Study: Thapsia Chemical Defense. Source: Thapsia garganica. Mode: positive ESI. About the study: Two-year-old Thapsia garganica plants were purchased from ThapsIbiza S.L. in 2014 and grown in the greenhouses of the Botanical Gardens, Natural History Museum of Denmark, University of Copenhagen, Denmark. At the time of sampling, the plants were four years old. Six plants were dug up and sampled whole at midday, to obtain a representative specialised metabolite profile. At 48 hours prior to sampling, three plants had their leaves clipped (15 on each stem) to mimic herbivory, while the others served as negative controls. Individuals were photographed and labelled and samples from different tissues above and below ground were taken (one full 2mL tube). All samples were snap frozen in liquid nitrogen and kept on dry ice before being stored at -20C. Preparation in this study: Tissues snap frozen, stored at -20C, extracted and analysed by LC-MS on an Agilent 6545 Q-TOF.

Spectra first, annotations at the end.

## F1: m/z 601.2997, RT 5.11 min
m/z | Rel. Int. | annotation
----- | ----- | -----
43.054 | 6 | C3H7+
55.054 | 38 | C4H7+
57.069 | 6 | C4H9+
71.085 | 12 | C5H11+
81.070 | 6 | C6H9+
83.049 | 100 | C5H7O+
85.101 | 6 | C6H13+
95.085 | 5 | C7H11+
137.132 | 2 | 
155.142 | 11 | C10H19O+
191.071 | 2 | 
209.081 | 5 | C11H13O4+
265.177 | 26 | 
501.246 | 5 | 
## F2: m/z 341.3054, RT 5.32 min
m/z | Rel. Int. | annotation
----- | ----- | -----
41.038 | 29 | C3H5+
43.054 | 93 | C3H7+
55.054 | 10 | C4H7+
57.033 | 53 | C3H5O+
57.069 | 100 | C4H9+
67.054 | 14 | C5H7+
69.069 | 11 | C5H9+
71.050 | 4 | 
71.085 | 29 | C5H11+
81.071 | 5 | C6H9+
83.085 | 4 | C6H11+
85.100 | 6 | C6H13+
89.060 | 6 | 
95.085 | 14 | C7H11+
## F3: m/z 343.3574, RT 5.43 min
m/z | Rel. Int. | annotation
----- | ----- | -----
43.054 | 10 | C3H7+
57.070 | 50 | C4H9+
69.069 | 60 | C5H9+
71.086 | 47 | C5H11+
83.085 | 100 | C6H11+
85.101 | 45 | C6H13+
95.085 | 9 | C7H11+
97.101 | 72 | C7H13+
111.117 | 59 | C8H15+
125.133 | 11 | C9H17+
139.149 | 7 | C10H19+
187.147 | 6 | 
299.162 | 10 | 
325.345 | 6 | C22H45O+ (loss of H2O)
## F4: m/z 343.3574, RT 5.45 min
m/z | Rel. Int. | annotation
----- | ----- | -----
43.054 | 47 | C3H7+
55.054 | 33 | C4H7+
57.070 | 70 | C4H9+
69.070 | 97 | C5H9+
71.085 | 58 | C5H11+
83.085 | 100 | C6H11+
85.101 | 28 | C6H13+
97.101 | 59 | C7H13+
109.066 | 7 | 
111.117 | 23 | C8H15+
207.116 | 7 | 
239.144 | 10 | 
242.121 | 7 | 
294.149 | 7 | 
## F5: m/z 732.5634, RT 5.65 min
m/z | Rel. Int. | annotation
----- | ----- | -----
60.044 | 95 | C2H6NO+
95.086 | 14 | C7H11+
133.101 | 12 | C10H13+
245.227 | 13 | C18H29+
250.253 | 15 | C17H32N+
262.253 | 100 | C18H32N+
263.236 | 17 | C18H31O+
272.259 | 19 | C16H34NO2+
280.264 | 85 | C18H34NO+
298.275 | 47 | C18H36NO2+
341.173 | 30 | C21H25O4+
534.489 | 28 | C34H64NO3+ (loss of C6H14O7)
552.500 | 96 | C34H66NO4+ (loss of C6H12O6)
689.403 | 29 | 
## F6: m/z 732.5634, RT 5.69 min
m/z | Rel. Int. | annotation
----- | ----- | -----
60.044 | 91 | C2H6NO+
95.085 | 10 | C7H11+
121.100 | 10 | C9H13+
245.226 | 13 | C18H29+
250.252 | 11 | C17H32N+
262.253 | 100 | C18H32N+
263.237 | 21 | C18H31O+
272.258 | 21 | C16H34NO2+
280.263 | 83 | C18H34NO+
298.274 | 47 | C18H36NO2+
316.286 | 11 | C18H38NO3+
534.488 | 35 | C34H64NO3+ (loss of C6H14O7)
552.499 | 89 | C34H66NO4+ (loss of C6H12O6)
689.402 | 11 | 
## F7: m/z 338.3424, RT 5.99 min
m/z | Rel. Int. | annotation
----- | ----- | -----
57.069 | 3 | 
69.069 | 3 | 
71.085 | 3 | 
81.070 | 3 | C6H9+
83.085 | 6 | C6H11+
95.085 | 3 | C7H11+
97.101 | 5 | C7H13+
111.116 | 3 | C8H15+
128.107 | 2 | C7H14NO+
135.117 | 3 | C10H15+
149.133 | 2 | C11H17+ (loss of C11H27NO)
303.306 | 10 | C22H39+ (loss of H2O + NH3)
321.316 | 21 | C22H41O+ (loss of NH3)
338.343 | 100 | C22H44NO+ (precursor)
## F8: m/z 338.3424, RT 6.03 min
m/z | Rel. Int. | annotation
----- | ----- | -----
41.038 | 32 | C3H5+
43.054 | 88 | C3H7+
44.013 | 13 | 
55.054 | 100 | C4H7+
57.070 | 68 | C4H9+
67.054 | 16 | C5H7+
69.070 | 82 | C5H9+
71.085 | 22 | C5H11+
79.054 | 13 | 
81.070 | 26 | C6H9+
83.085 | 31 | C6H11+
93.070 | 13 | C7H9+
95.086 | 14 | C7H11+
107.085 | 11 | C8H11+
## F9: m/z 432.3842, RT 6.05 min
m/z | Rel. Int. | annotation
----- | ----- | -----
57.069 | 5 | C4H9+
71.085 | 3 | C5H11+
121.064 | 100 | C8H9O+
121.120 | 4 | 
122.068 | 2 | 
138.092 | 64 | C8H12NO+
138.151 | 3 | 
432.385 | 41 | C28H50NO2+ (precursor)
## F10: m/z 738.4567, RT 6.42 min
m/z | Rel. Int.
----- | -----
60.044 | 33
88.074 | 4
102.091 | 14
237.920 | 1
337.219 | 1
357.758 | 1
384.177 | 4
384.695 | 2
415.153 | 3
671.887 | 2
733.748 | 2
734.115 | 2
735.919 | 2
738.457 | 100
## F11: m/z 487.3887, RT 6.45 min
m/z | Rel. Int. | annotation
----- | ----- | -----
44.049 | 16 | C2H6N+
69.070 | 14 | C5H9+
133.053 | 16 | C8H7NO+•
143.072 | 34 | C10H9N+•
146.060 | 59 | C9H8NO+
158.059 | 27 | C10H8NO+
159.067 | 100 | C10H9NO+•
159.089 | 41 | 
175.087 | 52 | C10H11N2O+
176.095 | 90 | C10H12N2O+•
454.390 | 18 | 
469.376 | 17 | C30H49N2O2+ (loss of H2O)
470.387 | 33 | C30H50N2O2+•
487.386 | 90 | C30H51N2O3+ (precursor)
## F12: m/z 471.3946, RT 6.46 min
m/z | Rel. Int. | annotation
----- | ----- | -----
57.069 | 11 | C4H9+
97.102 | 10 | C7H13+
99.921 | 3 | 
130.064 | 19 | C9H8N+
132.081 | 31 | C9H10N+
134.057 | 7 | 
142.065 | 19 | C10H8N+
148.074 | 3 | C9H10NO+
149.078 | 10 | 
159.092 | 41 | C10H11N2+
160.075 | 100 | C10H10NO+
160.123 | 4 | 
177.103 | 15 | C10H13N2O+
274.257 | 4 | 
## F13: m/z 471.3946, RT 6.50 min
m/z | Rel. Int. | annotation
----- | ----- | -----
118.064 | 6 | C8H8N+
132.081 | 10 | C9H10N+
142.065 | 7 | C10H8N+
148.066 | 9 | 
159.091 | 64 | C10H11N2+
160.074 | 27 | C10H10NO+
161.079 | 5 | 
177.101 | 100 | C10H13N2O+
177.171 | 3 | 
318.294 | 3 | 
361.678 | 5 | 
453.386 | 48 | C30H49N2O+ (loss of H2O)
454.381 | 4 | 
471.395 | 4 | C30H51N2O2+ (precursor)
## F14: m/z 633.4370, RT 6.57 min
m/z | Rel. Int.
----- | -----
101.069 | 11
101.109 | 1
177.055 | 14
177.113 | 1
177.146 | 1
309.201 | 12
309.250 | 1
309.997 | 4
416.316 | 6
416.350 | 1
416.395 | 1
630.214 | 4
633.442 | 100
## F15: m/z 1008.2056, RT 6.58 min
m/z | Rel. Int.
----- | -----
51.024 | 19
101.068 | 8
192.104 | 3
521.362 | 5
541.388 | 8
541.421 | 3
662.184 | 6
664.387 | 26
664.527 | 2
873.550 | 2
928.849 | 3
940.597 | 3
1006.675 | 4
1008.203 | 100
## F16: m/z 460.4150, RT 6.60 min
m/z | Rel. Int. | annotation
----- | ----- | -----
71.085 | 7 | C5H11+
77.037 | 4 | 
93.068 | 5 | 
95.083 | 7 | 
120.838 | 5 | 
121.065 | 100 | C8H9O+
121.121 | 3 | 
122.067 | 2 | 
138.092 | 63 | C8H12NO+
460.415 | 45 | C30H54NO2+ (precursor)
## F17: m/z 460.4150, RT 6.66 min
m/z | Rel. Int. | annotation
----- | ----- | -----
57.069 | 3 | C4H9+
71.084 | 8 | C5H11+
83.085 | 5 | C6H11+
93.071 | 6 | C7H9+
102.047 | 2 | 
121.065 | 93 | C8H9O+
121.113 | 3 | 
138.091 | 46 | C8H12NO+
460.415 | 100 | C30H54NO2+ (precursor)
## F18: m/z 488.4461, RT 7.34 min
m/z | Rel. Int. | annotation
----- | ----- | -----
43.053 | 4 | 
57.069 | 15 | C4H9+
57.083 | 2 | 
77.037 | 2 | 
121.064 | 100 | C8H9O+
121.122 | 2 | 
121.157 | 2 | 
138.091 | 11 | C8H12NO+
## F19: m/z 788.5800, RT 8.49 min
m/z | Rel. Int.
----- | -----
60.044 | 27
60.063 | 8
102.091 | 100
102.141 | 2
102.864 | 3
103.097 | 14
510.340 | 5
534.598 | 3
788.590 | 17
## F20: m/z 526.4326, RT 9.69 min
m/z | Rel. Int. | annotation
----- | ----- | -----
45.033 | 36 | C2H5O+
45.074 | 4 | 
89.060 | 88 | 
89.104 | 5 | 
133.085 | 100 | 
133.140 | 4 | 
177.113 | 83 | 
221.141 | 16 | 
283.170 | 22 | 
327.203 | 57 | 
327.272 | 3 | 
327.880 | 5 | 
## F21: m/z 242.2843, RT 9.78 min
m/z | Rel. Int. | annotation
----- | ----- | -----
41.037 | 4 | 
43.054 | 64 | C3H7+ (loss of C13H29N)
57.069 | 100 | C4H9+ (loss of C12H27N)
71.085 | 60 | C5H11+ (loss of C11H25N)
75.069 | 3 | 
85.101 | 30 | C6H13+ (loss of C10H23N)
242.287 | 18 | 
## F22: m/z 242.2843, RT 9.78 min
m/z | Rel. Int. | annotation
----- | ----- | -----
41.037 | 29 | 
43.053 | 100 | C3H7+ (loss of C13H29N)
57.046 | 2 | 
57.069 | 54 | C4H9+ (loss of C12H27N)
102.890 | 6 | 
## F23: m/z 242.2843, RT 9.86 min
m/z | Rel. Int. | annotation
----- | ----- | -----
41.038 | 23 | C3H5+
43.054 | 72 | C3H7+ (loss of C13H29N)
57.070 | 100 | C4H9+ (loss of C12H27N)
67.053 | 16 | 
71.084 | 5 | 

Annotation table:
F1 (601.2997): Likely formula C31H46O10 ([M+Na]+, ion C31H46NaO10+).
Structure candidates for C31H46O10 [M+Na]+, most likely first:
CC=C(C)C(=O)OC(c1cc(OC)c2c(c1)OCO2)C(C)OC(=O)C(C)(O)C(C)OC(=O)CCCCCCCCC (in silico) (0.22)
other (0.78)
F2 (341.3054): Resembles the [M+H]+ spectrum of Val-C17:0 (CCCCCCCCCCCCCCCCC(=O)NC(C(=O)O)C(C)C, m/z 370.3316); the precursor differs by -CH3N. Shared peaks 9, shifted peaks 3. Ion C21H41O3+, neutral C21H40O3. The scaffold is a hypothesis.
F3 (343.3574): Likely formula C22H46O2 ([M+H]+, ion C22H47O2+). Class: Fatty Acyls.
Structure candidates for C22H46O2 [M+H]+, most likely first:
1,22-Docosanediol, OCCCCCCCCCCCCCCCCCCCCCCO (0.06)
docosane-1,13-diol, CCCCCCCCCC(O)CCCCCCCCCCCCO (0.05)
CC(O)CCCCCCCCCCCCCCCCCCCCO (in silico) (0.03)
CCCCCCCCCCC(O)CCCCCCCCCCCO (in silico) (0.03)
other (0.83)
F4 (343.3574): Likely formula C22H46O2 ([M+H]+, ion C22H47O2+). Class: Fatty Acyls.
Structure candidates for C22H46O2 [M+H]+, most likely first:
1,22-Docosanediol, OCCCCCCCCCCCCCCCCCCCCCCO (0.06)
docosane-1,13-diol, CCCCCCCCCC(O)CCCCCCCCCCCCO (0.05)
CC(O)CCCCCCCCCCCCCCCCCCCCO (in silico) (0.03)
CCCCCCCCCCC(O)CCCCCCCCCCCO (in silico) (0.03)
other (0.83)
F5 (732.5634): Likely formula C40H77NO10 ([M+H]+, ion C40H78NO10+). Class: Sphingolipids.
F6 (732.5634): Likely formula C40H77NO10 ([M+H]+, ion C40H78NO10+). Class: Sphingolipids.
F7 (338.3424): [M+H]+ of FA 22:1 amide, C22H43NO; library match, given at the level the spectrum supports. Class: fatty acid amide.
F8 (338.3424): Level 3: C22H43NO | [M+H]+ | FA 22:1 amide or isomer. Class: fatty acid amide.
F9 (432.3842): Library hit: CCCCCCCCCCCCCCCCCCCC(=O)NCCc1ccc(O)cc1; C28H49NO2; [M+H]+. The spectrum does not place double bonds or branches. Belongs to Benzenoids / Phenols.
F10 (738.4567): Unknown.
F11 (487.3887): Likely formula C30H50N2O3 ([M+H]+, ion C30H51N2O3+).
F12 (471.3946): Tentative: N-arachinoyl-5-hydroxytryptamide (C30H50N2O2, [M+H]+), C(CCCCCC)CCCCCCCCCCCCC(=O)NCCc1c[nH]c2ccc(O)cc12, or a close isomer. Chain isomers are possible.
F13 (471.3946): Formula C30H50N2O2, ion [M+H]+. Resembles N-arachinoyl-5-hydroxytryptamide (CCCCCCCCCCCCCCCCCCCC(=O)NCCc1c[nH]c2ccc(O)cc12) but not peak for peak; possibly an isomer. The spectrum does not place double bonds or branches.
F14 (633.4370): No annotation.
F15 (1008.2056): No confident match or formula.
F16 (460.4150): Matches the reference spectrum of N-Docosanoyltyramine. Formula C30H53NO2, ion [M+H]+, structure CCCCCCCCCCCCCCCCCCCCCC(=O)NCCc1ccc(O)cc1. Chain, branch and double-bond positions are not determined. Compound class: Benzenoids > Phenols.
F17 (460.4150): C30H53NO2, seen as [M+H]+. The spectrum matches N-Docosanoyltyramine, CCCCCCCCCCCCCCCCCCCCCC(=O)NCCc1ccc(O)cc1 (MSI level 2). Chain isomers are possible. (Phenols)
F18 (488.4461): Composition C32H58NO2+; not identified further.
F19 (788.5800): No confident match or formula.
F20 (526.4326): Composition C27H60NO8+; not identified further. Class: Organooxygen compounds.
F21 (242.2843): Composition C16H36N+; not identified further. Class: Organonitrogen compounds.
F22 (242.2843): Composition C16H36N+; not identified further. Class: Organonitrogen compounds.
F23 (242.2843): Composition C16H36N+; not identified further. Class: Organonitrogen compounds.
